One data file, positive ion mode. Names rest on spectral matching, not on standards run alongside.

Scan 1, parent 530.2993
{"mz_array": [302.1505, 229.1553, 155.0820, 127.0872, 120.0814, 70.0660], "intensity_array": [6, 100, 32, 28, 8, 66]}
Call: Likely formula C27H39N5O6 ([M+H]+, ion C27H40N5O6+). Retention 10.0 min.
Chance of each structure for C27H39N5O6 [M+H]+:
CCC(C)C(NC(=O)C1CCCN1C(=O)C(Cc1ccccc1)NC(=O)C1CCCN1C(=O)CN)C(=O)O (0.49)
CC(C)CC(NC(=O)C1CCCN1C(=O)C(Cc1ccccc1)NC(=O)C1CCCN1C(=O)CN)C(=O)O (0.21)
other (0.30)
Peak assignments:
70.0660 C4H8N+
120.0814 C8H10N+
127.0872 C6H11N2O+
155.0820 C7H11N2O2+
229.1553 C11H21N2O3+
302.1505 C16H20N3O3+

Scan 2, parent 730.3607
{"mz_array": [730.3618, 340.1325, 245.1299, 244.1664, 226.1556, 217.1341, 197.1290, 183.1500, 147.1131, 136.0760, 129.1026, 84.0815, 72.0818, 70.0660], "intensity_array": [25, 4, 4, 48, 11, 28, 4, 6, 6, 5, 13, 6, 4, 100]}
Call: Likely formula C35H51N7O8S ([M+H]+, ion C35H52N7O8S+). Class: Polypeptides. Retention 9.1 min.
Chance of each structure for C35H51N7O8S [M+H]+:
CSCCC(NC(=O)C1CCC(=O)N1)C(=O)N1CCCC1C(=O)NC(Cc1ccccc1)C(=O)N1CCCC1C(=O)NC(CCCCN)C(=O)O (in silico) (0.23)
other (0.77)
Peak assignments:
70.0660 C4H8N+
84.0815 C5H10N+
129.1026 C6H13N2O+
136.0760 C8H10NO+
147.1131 C6H15N2O2+
183.1500 C10H19N2O+
197.1290 C10H17N2O2+
217.1341 C13H17N2O+
226.1556 C11H20N3O2+
244.1664 C11H22N3O3+
245.1299 C14H17N2O2+
730.3618 C35H52N7O8S+ (precursor)

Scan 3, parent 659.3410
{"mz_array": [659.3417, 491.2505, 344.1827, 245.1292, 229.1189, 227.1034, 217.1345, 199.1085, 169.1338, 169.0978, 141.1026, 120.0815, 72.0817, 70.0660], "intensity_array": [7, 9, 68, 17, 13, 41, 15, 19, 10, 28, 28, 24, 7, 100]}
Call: Likely formula C32H46N6O9 ([M+H]+, ion C32H47N6O9+). Retention 9.4 min.
Chance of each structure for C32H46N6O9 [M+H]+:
CC(N)C(=O)N1CCCC1C(=O)NC(Cc1ccccc1)C(=O)N1CCCC1C(=O)NC(CCC(=O)O)C(=O)NC(C(=O)O)C(C)C (in silico) (0.24)
other (0.76)
Peak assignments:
70.0660 C4H8N+
72.0817 C4H10N+
120.0815 C8H10N+
141.1026 C7H13N2O+
169.0978 C8H13N2O2+
169.1338 C9H17N2O+
199.1085 C9H15N2O3+
217.1345 C13H17N2O+
227.1034 C10H15N2O4+
229.1189 C10H17N2O4+
245.1292 C14H17N2O2+
344.1827 C15H26N3O6+
491.2505 C24H35N4O7+
659.3417 C32H47N6O9+ (precursor)

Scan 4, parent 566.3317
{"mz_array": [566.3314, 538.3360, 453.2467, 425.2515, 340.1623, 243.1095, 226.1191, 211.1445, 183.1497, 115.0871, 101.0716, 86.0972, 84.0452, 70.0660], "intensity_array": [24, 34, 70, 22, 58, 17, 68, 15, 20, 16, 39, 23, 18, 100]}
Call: Likely formula C26H43N7O7 ([M+H]+, ion C26H44N7O7+). Retention 9.5 min.
Peak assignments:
70.0660 C4H8N+
84.0452 C4H6NO+
86.0972 C5H12N+
101.0716 C4H9N2O+
115.0871 C5H11N2O+
183.1497 C10H19N2O+
211.1445 C11H19N2O2+
226.1191 C10H16N3O3+
243.1095 C9H15N4O4+
340.1623 C14H22N5O5+
425.2515 C19H33N6O5+
453.2467 C20H33N6O6+
538.3360 C25H44N7O6+ (CO lost)
566.3314 C26H44N7O7+ (precursor)

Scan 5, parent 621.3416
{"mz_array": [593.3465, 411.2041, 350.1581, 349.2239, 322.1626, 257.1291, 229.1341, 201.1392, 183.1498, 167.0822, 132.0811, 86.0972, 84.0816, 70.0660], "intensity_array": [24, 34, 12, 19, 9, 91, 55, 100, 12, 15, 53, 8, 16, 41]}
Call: Likely formula C33H44N6O6 ([M+H]+, ion C33H45N6O6+). Retention 10.4 min.
Peak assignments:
70.0660 C4H8N+
84.0816 C5H10N+
86.0972 C5H12N+
132.0811 C9H10N+
167.0822 C8H11N2O2+
183.1498 C10H19N2O+
201.1392 C13H17N2+
229.1341 C14H17N2O+
257.1291 C15H17N2O2+
349.2239 C18H29N4O3+
411.2041 C22H27N4O4+
593.3465 C32H45N6O5+ (CO lost)

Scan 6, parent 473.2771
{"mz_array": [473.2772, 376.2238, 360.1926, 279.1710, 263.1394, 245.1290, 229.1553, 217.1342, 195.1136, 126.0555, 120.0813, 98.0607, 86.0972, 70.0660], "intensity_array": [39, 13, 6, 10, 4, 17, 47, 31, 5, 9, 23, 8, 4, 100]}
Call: Likely formula C25H36N4O5 ([M+H]+, ion C25H37N4O5+). Class: Polypeptides. Retention 9.6 min.
Chance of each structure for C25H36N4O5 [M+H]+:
CCC(C)C(NC(=O)C1CCCN1C(=O)C(Cc1ccccc1)NC(=O)C1CCCN1)C(=O)O (in silico) (0.16)
CC(C)CC(NC(=O)C1CCCN1C(=O)C(Cc1ccccc1)NC(=O)C1CCCN1)C(=O)O (in silico) (0.05)
other (0.79)
Peak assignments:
70.0660 C4H8N+
98.0607 C5H8NO+
120.0813 C8H10N+
126.0555 C6H8NO2+
195.1136 C10H15N2O2+
217.1342 C13H17N2O+
229.1553 C11H21N2O3+
245.1290 C14H17N2O2+
263.1394 C14H19N2O3+
279.1710 C15H23N2O3+
360.1926 C19H26N3O4+
376.2238 C20H30N3O4+ (C5H7NO lost)
473.2772 C25H37N4O5+ (precursor)

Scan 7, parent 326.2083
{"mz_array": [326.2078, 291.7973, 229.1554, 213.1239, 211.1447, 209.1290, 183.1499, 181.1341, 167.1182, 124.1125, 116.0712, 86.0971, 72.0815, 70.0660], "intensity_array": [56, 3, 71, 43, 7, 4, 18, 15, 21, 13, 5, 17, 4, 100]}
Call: Likely formula C16H27N3O4 ([M+H]+, ion C16H28N3O4+). Class: Polypeptides. Retention 10.8 min.
Chance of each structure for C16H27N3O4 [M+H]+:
Pro-Pro-Ile, CCC(C)C(NC(=O)C1CCCN1C(=O)C1CCCN1)C(=O)O (0.12)
Pro-Pro-Leu, CC(C)CC(NC(=O)C1CCCN1C(=O)C1CCCN1)C(=O)O (0.03)
other (0.85)
Peak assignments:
70.0660 C4H8N+
86.0971 C5H12N+
116.0712 C5H10NO2+
124.1125 C8H14N+
167.1182 C9H15N2O+
181.1341 C10H17N2O+
183.1499 C10H19N2O+
209.1290 C11H17N2O2+
211.1447 C11H19N2O2+
213.1239 C10H17N2O3+
229.1554 C11H21N2O3+ (C5H7NO lost)
326.2078 C16H28N3O4+ (precursor)

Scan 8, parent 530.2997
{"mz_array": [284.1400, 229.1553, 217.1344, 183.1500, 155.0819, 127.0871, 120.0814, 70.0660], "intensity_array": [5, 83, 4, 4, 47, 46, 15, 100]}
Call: The ion is C27H40N5O6+. Retention 9.3 min.
Peak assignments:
70.0660 C4H8N+
120.0814 C8H10N+
127.0871 C6H11N2O+
155.0819 C7H11N2O2+
183.1500 C10H19N2O+
229.1553 C11H21N2O3+
284.1400 C16H18N3O2+

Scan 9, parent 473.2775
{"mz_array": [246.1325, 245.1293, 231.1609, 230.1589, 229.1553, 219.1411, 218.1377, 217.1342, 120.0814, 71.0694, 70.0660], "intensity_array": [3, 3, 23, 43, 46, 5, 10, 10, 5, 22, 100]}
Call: The ion is C25H37N4O5+. Retention 9.1 min.
Peak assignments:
70.0660 C4H8N+
120.0814 C8H10N+
217.1342 C13H17N2O+
229.1553 C11H21N2O3+

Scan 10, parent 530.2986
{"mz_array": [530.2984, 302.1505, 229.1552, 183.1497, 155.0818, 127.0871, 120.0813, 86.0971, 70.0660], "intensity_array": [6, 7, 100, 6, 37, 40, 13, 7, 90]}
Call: Likely formula C27H39N5O6 ([M+H]+, ion C27H40N5O6+). Retention 10.5 min.
Chance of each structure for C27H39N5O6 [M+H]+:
CCC(C)C(NC(=O)C1CCCN1C(=O)C(Cc1ccccc1)NC(=O)C1CCCN1C(=O)CN)C(=O)O (0.49)
CC(C)CC(NC(=O)C1CCCN1C(=O)C(Cc1ccccc1)NC(=O)C1CCCN1C(=O)CN)C(=O)O (0.21)
other (0.30)
Peak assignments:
70.0660 C4H8N+
86.0971 C5H12N+
120.0813 C8H10N+
127.0871 C6H11N2O+
155.0818 C7H11N2O2+
183.1497 C10H19N2O+
229.1552 C11H21N2O3+
302.1505 C16H20N3O3+
530.2984 C27H40N5O6+ (precursor)

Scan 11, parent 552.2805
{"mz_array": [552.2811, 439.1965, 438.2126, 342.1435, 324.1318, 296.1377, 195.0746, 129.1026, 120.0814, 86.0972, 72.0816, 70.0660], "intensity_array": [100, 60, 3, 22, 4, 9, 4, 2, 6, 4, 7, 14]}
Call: Likely formula C27H39N5O6 ([M+Na]+, ion C27H39N5NaO6+). Retention 9.1 min.
Chance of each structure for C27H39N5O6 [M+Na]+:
CCC(C)C(NC(=O)C1CCCN1C(=O)C(Cc1ccccc1)NC(=O)CNC(=O)C1CCCN1)C(=O)O (in silico) (0.07)
CCC(C)C(NC(=O)C1CCCN1C(=O)C(Cc1ccccc1)NC(=O)C1CCCN1C(=O)CN)C(=O)O (0.04)
CC(C)CC(NC(=O)C1CCCN1C(=O)C(Cc1ccccc1)NC(=O)CNC(=O)C1CCCN1)C(=O)O (in silico) (0.03)
other (0.86)
Peak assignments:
70.0660 C4H8N+
72.0816 C4H10N+
86.0972 C5H12N+
120.0814 C8H10N+
195.0746 C7H12N2NaO3+
296.1377 C15H19N3NaO2+
324.1318 C13H18N5O5+
342.1435 C16H21N3NaO4+
438.2126 C21H29N5NaO4+
439.1965 C21H28N4NaO5+
552.2811 C27H39N5NaO6+ (precursor)

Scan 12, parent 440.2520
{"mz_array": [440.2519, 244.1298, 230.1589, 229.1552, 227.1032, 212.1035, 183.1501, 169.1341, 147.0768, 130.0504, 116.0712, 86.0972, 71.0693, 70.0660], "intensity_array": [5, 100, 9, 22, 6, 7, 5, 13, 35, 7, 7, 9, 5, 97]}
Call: Likely formula C20H33N5O6 ([M+H]+, ion C20H34N5O6+). Class: Polypeptides. Retention 9.1 min.
Chance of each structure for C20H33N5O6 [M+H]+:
CC(C)C(NC(=O)C1CCCN1)C(=O)N1CCCC1C(=O)NC(CCC(N)=O)C(=O)O (in silico) (0.22)
other (0.78)
Peak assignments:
70.0660 C4H8N+
86.0972 C5H12N+
116.0712 C5H10NO2+
130.0504 C5H8NO3+
147.0768 C5H11N2O3+
169.1341 C9H17N2O+
183.1501 C10H19N2O+
212.1035 C9H14N3O3+
227.1032 C10H15N2O4+
229.1552 C11H21N2O3+
244.1298 C10H18N3O4+
440.2519 C20H34N5O6+ (precursor)

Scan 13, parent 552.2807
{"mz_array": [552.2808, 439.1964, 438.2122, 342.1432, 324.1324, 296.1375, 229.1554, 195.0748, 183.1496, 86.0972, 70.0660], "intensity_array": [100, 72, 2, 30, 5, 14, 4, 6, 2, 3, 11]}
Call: Likely formula C27H39N5O6 ([M+Na]+, ion C27H39N5NaO6+). Retention 9.4 min.
Chance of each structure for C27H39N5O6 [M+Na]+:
CCC(C)C(NC(=O)C1CCCN1C(=O)C(Cc1ccccc1)NC(=O)CNC(=O)C1CCCN1)C(=O)O (in silico) (0.07)
CCC(C)C(NC(=O)C1CCCN1C(=O)C(Cc1ccccc1)NC(=O)C1CCCN1C(=O)CN)C(=O)O (0.04)
CC(C)CC(NC(=O)C1CCCN1C(=O)C(Cc1ccccc1)NC(=O)CNC(=O)C1CCCN1)C(=O)O (in silico) (0.03)
other (0.86)
Peak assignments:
70.0660 C4H8N+
86.0972 C5H12N+
195.0748 C7H12N2NaO3+
229.1554 C11H21N2O3+
296.1375 C15H19N3NaO2+
342.1432 C16H21N3NaO4+
439.1964 C21H28N4NaO5+
552.2808 C27H39N5NaO6+ (precursor)

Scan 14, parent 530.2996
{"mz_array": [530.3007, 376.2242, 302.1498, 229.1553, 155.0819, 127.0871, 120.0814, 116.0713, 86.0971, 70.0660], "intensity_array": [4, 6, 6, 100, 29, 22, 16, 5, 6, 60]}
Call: Likely formula C27H39N5O6 ([M+H]+, ion C27H40N5O6+). Retention 10.8 min.
Chance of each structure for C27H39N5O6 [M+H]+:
CCC(C)C(NC(=O)C1CCCN1C(=O)C(Cc1ccccc1)NC(=O)C1CCCN1C(=O)CN)C(=O)O (0.49)
CC(C)CC(NC(=O)C1CCCN1C(=O)C(Cc1ccccc1)NC(=O)C1CCCN1C(=O)CN)C(=O)O (0.21)
other (0.30)
Peak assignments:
70.0660 C4H8N+
86.0971 C5H12N+
116.0713 C5H10NO2+
120.0814 C8H10N+
127.0871 C6H11N2O+
155.0819 C7H11N2O2+
229.1553 C11H21N2O3+
376.2242 C20H30N3O4+
530.3007 C27H40N5O6+ (precursor)

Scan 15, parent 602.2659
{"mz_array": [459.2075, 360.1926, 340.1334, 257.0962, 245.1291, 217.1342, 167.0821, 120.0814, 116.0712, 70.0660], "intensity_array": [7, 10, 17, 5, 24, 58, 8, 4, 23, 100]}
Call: Likely formula C29H39N5O7S ([M+H]+, ion C29H40N5O7S+). Retention 10.7 min.
Chance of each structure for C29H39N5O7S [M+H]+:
CSCCC(NC(=O)C1CCC(=O)N1)C(=O)N1CCCC1C(=O)NC(Cc1ccccc1)C(=O)N1CCCC1C(=O)O (in silico) (0.21)
other (0.79)
Peak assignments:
70.0660 C4H8N+
116.0712 C5H10NO2+
167.0821 C8H11N2O2+
217.1342 C13H17N2O+
245.1291 C14H17N2O2+
340.1334 C15H22N3O4S+
459.2075 C23H31N4O4S+

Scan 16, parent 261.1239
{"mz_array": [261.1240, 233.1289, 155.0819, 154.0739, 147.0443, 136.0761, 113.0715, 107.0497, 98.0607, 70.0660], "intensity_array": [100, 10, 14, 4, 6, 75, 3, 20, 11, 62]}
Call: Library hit: cyclo(tyrosyl-prolyl); C14H16N2O3; [M+H]+; c1cc(CC2N=C(O)C3CCCN3C2=O)ccc1O. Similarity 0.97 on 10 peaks. Retention 9.4 min.
Peak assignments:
70.0660 C4H8N+ pyrrolinium (proline/pyrrolidine immonium)
98.0607 C5H8NO+
107.0497 C7H7O+ hydroxybenzyl
113.0715 C5H9N2O+
136.0761 C8H10NO+ tyrosine immonium
147.0443 C9H7O2+
155.0819 C7H11N2O2+
233.1289 C13H17N2O2+ (CO lost)
261.1240 C14H17N2O3+ (precursor)

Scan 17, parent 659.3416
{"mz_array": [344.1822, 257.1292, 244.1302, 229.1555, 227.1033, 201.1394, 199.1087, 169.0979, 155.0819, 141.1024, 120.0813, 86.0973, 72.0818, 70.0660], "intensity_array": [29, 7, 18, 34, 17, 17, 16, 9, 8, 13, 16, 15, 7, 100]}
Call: Likely formula C32H46N6O9 ([M+H]+, ion C32H47N6O9+). Retention 9.8 min.
Peak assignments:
70.0660 C4H8N+
72.0818 C4H10N+
86.0973 C5H12N+
120.0813 C8H10N+
141.1024 C7H13N2O+
155.0819 C7H11N2O2+
169.0979 C8H13N2O2+
199.1087 C9H15N2O3+
201.1394 C13H17N2+
227.1033 C10H15N2O4+
229.1555 C11H21N2O3+
244.1302 C10H18N3O4+
257.1292 C15H17N2O2+
344.1822 C15H26N3O6+

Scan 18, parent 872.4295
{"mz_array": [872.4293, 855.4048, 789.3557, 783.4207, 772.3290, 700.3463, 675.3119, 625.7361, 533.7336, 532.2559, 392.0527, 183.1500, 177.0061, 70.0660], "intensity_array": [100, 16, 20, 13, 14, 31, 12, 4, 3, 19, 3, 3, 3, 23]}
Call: Unassigned. Retention 10.0 min.

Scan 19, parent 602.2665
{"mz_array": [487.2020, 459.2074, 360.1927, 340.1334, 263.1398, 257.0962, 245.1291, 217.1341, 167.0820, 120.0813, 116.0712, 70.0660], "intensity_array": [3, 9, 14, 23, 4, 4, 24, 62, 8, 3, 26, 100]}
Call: Likely formula C29H39N5O7S ([M+H]+, ion C29H40N5O7S+). Class: Polypeptides. Retention 10.3 min.
Chance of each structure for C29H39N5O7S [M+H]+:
CSCCC(NC(=O)C1CCC(=O)N1)C(=O)N1CCCC1C(=O)NC(Cc1ccccc1)C(=O)N1CCCC1C(=O)O (in silico) (0.21)
other (0.79)
Peak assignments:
70.0660 C4H8N+
116.0712 C5H10NO2+
167.0820 C8H11N2O2+
217.1341 C13H17N2O+
245.1291 C14H17N2O2+
263.1398 C14H19N2O3+
340.1334 C15H22N3O4S+
459.2074 C23H31N4O4S+

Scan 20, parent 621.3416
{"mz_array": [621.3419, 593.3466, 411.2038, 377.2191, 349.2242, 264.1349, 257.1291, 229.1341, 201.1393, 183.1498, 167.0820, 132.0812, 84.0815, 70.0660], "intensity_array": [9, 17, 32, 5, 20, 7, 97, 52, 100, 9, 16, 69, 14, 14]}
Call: Likely formula C33H44N6O6 ([M+H]+, ion C33H45N6O6+). Retention 10.0 min.
Peak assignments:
70.0660 C4H8N+
84.0815 C5H10N+
132.0812 C9H10N+
167.0820 C8H11N2O2+
183.1498 C10H19N2O+
201.1393 C13H17N2+
229.1341 C14H17N2O+
257.1291 C15H17N2O2+
264.1349 C13H18N3O3+
349.2242 C18H29N4O3+
377.2191 C19H29N4O4+
411.2038 C22H27N4O4+
593.3466 C32H45N6O5+ (CO lost)
621.3419 C33H45N6O6+ (precursor)

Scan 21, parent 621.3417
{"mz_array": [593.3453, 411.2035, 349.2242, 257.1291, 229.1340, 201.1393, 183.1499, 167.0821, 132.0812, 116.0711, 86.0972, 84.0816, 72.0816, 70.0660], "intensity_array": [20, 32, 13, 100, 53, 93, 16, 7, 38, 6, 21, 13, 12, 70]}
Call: Likely formula C33H44N6O6 ([M+H]+, ion C33H45N6O6+). Retention 10.9 min.
Peak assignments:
70.0660 C4H8N+
72.0816 C4H10N+
84.0816 C5H10N+
86.0972 C5H12N+
116.0711 C5H10NO2+
132.0812 C9H10N+
167.0821 C8H11N2O2+
183.1499 C10H19N2O+
201.1393 C13H17N2+
229.1340 C14H17N2O+
257.1291 C15H17N2O2+
349.2242 C18H29N4O3+
411.2035 C22H27N4O4+
593.3453 C32H45N6O5+ (CO lost)

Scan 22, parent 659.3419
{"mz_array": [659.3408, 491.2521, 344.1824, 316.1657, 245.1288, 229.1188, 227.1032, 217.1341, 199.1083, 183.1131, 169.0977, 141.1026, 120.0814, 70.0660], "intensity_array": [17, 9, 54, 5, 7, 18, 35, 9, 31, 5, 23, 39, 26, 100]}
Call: Likely formula C32H46N6O9 ([M+H]+, ion C32H47N6O9+). Retention 9.0 min.
Chance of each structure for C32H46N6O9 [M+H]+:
CC(N)C(=O)N1CCCC1C(=O)NC(Cc1ccccc1)C(=O)N1CCCC1C(=O)NC(CCC(=O)O)C(=O)NC(C(=O)O)C(C)C (in silico) (0.24)
other (0.76)
Peak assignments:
70.0660 C4H8N+
120.0814 C8H10N+
141.1026 C7H13N2O+
169.0977 C8H13N2O2+
183.1131 C9H15N2O2+
199.1083 C9H15N2O3+
217.1341 C13H17N2O+
227.1032 C10H15N2O4+
229.1188 C10H17N2O4+
245.1288 C14H17N2O2+
344.1824 C15H26N3O6+
491.2521 C24H35N4O7+
659.3408 C32H47N6O9+ (precursor)

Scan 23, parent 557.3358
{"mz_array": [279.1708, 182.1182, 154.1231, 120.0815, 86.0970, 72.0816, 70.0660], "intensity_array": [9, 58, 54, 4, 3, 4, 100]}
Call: The ion is C30H45N4O6+. Class: Polypeptides. Retention 9.8 min.
Peak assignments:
70.0660 C4H8N+
72.0816 C4H10N+
120.0815 C8H10N+
154.1231 C9H16NO+
182.1182 C10H16NO2+
279.1708 C15H23N2O3+

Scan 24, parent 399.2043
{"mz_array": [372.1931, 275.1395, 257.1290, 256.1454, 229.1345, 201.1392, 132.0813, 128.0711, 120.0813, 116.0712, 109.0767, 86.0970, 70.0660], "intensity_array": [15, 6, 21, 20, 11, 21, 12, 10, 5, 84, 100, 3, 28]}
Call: Likely formula C21H26N4O4 ([M+H]+, ion C21H27N4O4+). Retention 10.8 min.
Chance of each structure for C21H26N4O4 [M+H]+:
N#CCN1CCCC1C(=O)NC(Cc1ccccc1)C(=O)N1CCCC1C(=O)O (in silico) (0.17)
other (0.83)
Peak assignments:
70.0660 C4H8N+
109.0767 C6H9N2+
116.0712 C5H10NO2+
120.0813 C8H10N+
128.0711 C6H10NO2+
132.0813 C9H10N+
201.1392 C13H17N2+
229.1345 C14H17N2O+
256.1454 C15H18N3O+
257.1290 C15H17N2O2+
275.1395 C15H19N2O3+
372.1931 C20H26N3O4+ (HCN lost)

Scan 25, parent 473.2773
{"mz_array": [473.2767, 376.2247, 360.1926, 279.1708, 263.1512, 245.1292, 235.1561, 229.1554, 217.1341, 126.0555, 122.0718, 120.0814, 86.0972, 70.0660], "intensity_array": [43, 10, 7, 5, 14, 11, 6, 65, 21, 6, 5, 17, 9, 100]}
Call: Likely formula C25H36N4O5 ([M+H]+, ion C25H37N4O5+). Retention 10.0 min.
Chance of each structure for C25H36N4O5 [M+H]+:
CCC(C)C(NC(=O)C1CCCN1C(=O)C(Cc1ccccc1)NC(=O)C1CCCN1)C(=O)O (in silico) (0.16)
CC(C)CC(NC(=O)C1CCCN1C(=O)C(Cc1ccccc1)NC(=O)C1CCCN1)C(=O)O (in silico) (0.05)
other (0.79)
Peak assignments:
70.0660 C4H8N+
86.0972 C5H12N+
120.0814 C8H10N+
122.0718 C6H8N3+
126.0555 C6H8NO2+
217.1341 C13H17N2O+
229.1554 C11H21N2O3+
235.1561 C12H19N4O+
245.1292 C14H17N2O2+
263.1512 C13H19N4O2+
279.1708 C15H23N2O3+
360.1926 C19H26N3O4+
376.2247 C20H30N3O4+ (C5H7NO lost)
473.2767 C25H37N4O5+ (precursor)

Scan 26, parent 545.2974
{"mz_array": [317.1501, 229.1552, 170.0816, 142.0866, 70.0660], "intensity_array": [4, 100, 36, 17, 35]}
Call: Likely formula C28H40N4O7 ([M+H]+, ion C28H41N4O7+). Retention 9.3 min.
Chance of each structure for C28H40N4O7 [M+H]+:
CCC(C)C(NC(=O)C1CCCN1C(=O)C(Cc1ccccc1)NC(=O)C1CCCN1C(=O)C(C)O)C(=O)O (in silico) (0.07)
CC(C)CC(NC(=O)C1CCCN1C(=O)C(Cc1ccccc1)NC(=O)C1CCCN1C(=O)C(C)O)C(=O)O (in silico) (0.03)
other (0.90)
Peak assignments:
70.0660 C4H8N+
142.0866 C7H12NO2+
170.0816 C8H12NO3+
229.1552 C11H21N2O3+

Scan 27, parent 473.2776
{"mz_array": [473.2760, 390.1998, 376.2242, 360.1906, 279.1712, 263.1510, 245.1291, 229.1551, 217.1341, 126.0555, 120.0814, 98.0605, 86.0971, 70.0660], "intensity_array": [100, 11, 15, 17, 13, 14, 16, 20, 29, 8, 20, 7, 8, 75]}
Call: Likely formula C25H36N4O5 ([M+H]+, ion C25H37N4O5+). Class: Polypeptides. Retention 10.4 min.
Chance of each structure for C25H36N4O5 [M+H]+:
CC(C)CC(NC(=O)C(Cc1ccccc1)NC(=O)C1CCCN1C(=O)C1CCCN1)C(=O)O (in silico) (0.16)
CCC(C)C(NC(=O)C(Cc1ccccc1)NC(=O)C1CCCN1C(=O)C1CCCN1)C(=O)O (in silico) (0.07)
other (0.77)
Peak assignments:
70.0660 C4H8N+
86.0971 C5H12N+
98.0605 C5H8NO+
120.0814 C8H10N+
126.0555 C6H8NO2+
217.1341 C13H17N2O+
229.1551 C11H21N2O3+
245.1291 C14H17N2O2+
263.1510 C13H19N4O2+
279.1712 C15H23N2O3+
376.2242 C20H30N3O4+ (C5H7NO lost)
473.2760 C25H37N4O5+ (precursor)

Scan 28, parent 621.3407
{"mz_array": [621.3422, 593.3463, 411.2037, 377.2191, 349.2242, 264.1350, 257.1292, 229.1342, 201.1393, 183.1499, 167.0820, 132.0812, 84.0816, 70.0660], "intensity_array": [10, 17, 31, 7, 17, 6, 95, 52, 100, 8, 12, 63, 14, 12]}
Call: Likely formula C33H44N6O6 ([M+H]+, ion C33H45N6O6+). Class: Carboxylic acids and derivatives. Retention 9.7 min.
Peak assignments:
70.0660 C4H8N+
84.0816 C5H10N+
132.0812 C9H10N+
167.0820 C8H11N2O2+
183.1499 C10H19N2O+
201.1393 C13H17N2+
229.1342 C14H17N2O+
257.1292 C15H17N2O2+
264.1350 C13H18N3O3+
349.2242 C18H29N4O3+
377.2191 C19H29N4O4+
411.2037 C22H27N4O4+
593.3463 C32H45N6O5+ (CO lost)
621.3422 C33H45N6O6+ (precursor)

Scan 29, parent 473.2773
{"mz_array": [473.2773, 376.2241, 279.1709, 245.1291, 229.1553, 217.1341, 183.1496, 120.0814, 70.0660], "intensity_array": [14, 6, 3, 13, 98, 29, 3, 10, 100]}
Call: Likely formula C25H36N4O5 ([M+H]+, ion C25H37N4O5+). Class: Polypeptides. Retention 9.3 min.
Chance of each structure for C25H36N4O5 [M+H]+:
CCC(C)C(NC(=O)C1CCCN1C(=O)C(Cc1ccccc1)NC(=O)C1CCCN1)C(=O)O (in silico) (0.16)
CC(C)CC(NC(=O)C1CCCN1C(=O)C(Cc1ccccc1)NC(=O)C1CCCN1)C(=O)O (in silico) (0.05)
other (0.79)
Peak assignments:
70.0660 C4H8N+
120.0814 C8H10N+
217.1341 C13H17N2O+
229.1553 C11H21N2O3+
245.1291 C14H17N2O2+
376.2241 C20H30N3O4+ (C5H7NO lost)
473.2773 C25H37N4O5+ (precursor)

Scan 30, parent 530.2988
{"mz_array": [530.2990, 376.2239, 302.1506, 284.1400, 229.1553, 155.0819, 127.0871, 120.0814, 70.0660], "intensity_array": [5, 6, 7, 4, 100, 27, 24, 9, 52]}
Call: Likely formula C27H39N5O6 ([M+H]+, ion C27H40N5O6+). Class: Polypeptides. Retention 9.7 min.
Chance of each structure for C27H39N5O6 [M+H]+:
CCC(C)C(NC(=O)C1CCCN1C(=O)C(Cc1ccccc1)NC(=O)C1CCCN1C(=O)CN)C(=O)O (0.49)
CC(C)CC(NC(=O)C1CCCN1C(=O)C(Cc1ccccc1)NC(=O)C1CCCN1C(=O)CN)C(=O)O (0.21)
other (0.30)
Peak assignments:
70.0660 C4H8N+
120.0814 C8H10N+
127.0871 C6H11N2O+
155.0819 C7H11N2O2+
229.1553 C11H21N2O3+
302.1506 C16H20N3O3+
376.2239 C20H30N3O4+
530.2990 C27H40N5O6+ (precursor)

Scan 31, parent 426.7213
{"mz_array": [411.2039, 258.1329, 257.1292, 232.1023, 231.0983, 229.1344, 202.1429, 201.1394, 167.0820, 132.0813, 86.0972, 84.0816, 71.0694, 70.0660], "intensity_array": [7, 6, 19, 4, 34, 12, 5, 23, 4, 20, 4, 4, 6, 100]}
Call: No annotation. Retention 10.3 min.

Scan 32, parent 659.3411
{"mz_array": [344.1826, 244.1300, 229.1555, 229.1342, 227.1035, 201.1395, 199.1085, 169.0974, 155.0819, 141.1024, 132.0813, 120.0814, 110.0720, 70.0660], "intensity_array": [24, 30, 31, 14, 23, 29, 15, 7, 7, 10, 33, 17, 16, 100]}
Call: Likely formula C32H46N6O9 ([M+H]+, ion C32H47N6O9+). Retention 10.2 min.
Peak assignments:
70.0660 C4H8N+
110.0720 C5H8N3+
120.0814 C8H10N+
132.0813 C9H10N+
141.1024 C7H13N2O+
155.0819 C7H11N2O2+
169.0974 C8H13N2O2+
199.1085 C9H15N2O3+
201.1395 C13H17N2+
227.1035 C10H15N2O4+
229.1342 C14H17N2O+
229.1555 C11H21N2O3+
244.1300 C10H18N3O4+
344.1826 C15H26N3O6+

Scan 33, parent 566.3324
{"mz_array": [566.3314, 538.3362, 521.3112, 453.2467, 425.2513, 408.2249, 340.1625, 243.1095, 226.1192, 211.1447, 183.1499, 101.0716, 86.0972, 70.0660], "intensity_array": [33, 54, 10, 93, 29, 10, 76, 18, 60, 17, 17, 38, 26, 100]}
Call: Likely formula C26H43N7O7 ([M+H]+, ion C26H44N7O7+). Class: Carboxylic acids and derivatives. Retention 9.9 min.
Peak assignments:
70.0660 C4H8N+
86.0972 C5H12N+
101.0716 C4H9N2O+
183.1499 C10H19N2O+
211.1447 C11H19N2O2+
226.1192 C10H16N3O3+
243.1095 C9H15N4O4+
340.1625 C14H22N5O5+
408.2249 C19H30N5O5+
425.2513 C19H33N6O5+
453.2467 C20H33N6O6+
521.3112 C25H41N6O6+ (CH3NO lost)
538.3362 C25H44N7O6+ (CO lost)
566.3314 C26H44N7O7+ (precursor)

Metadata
Source: Bacillus simplex
MS platform: Q Exactive
Preparation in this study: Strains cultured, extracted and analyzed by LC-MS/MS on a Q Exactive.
Sample: strain: TAGEM15-70-B13
Project: Tiny Earth JGI strains Batch 1
Keywords: Tiny Earth, JGI, Antibiotic Discovery
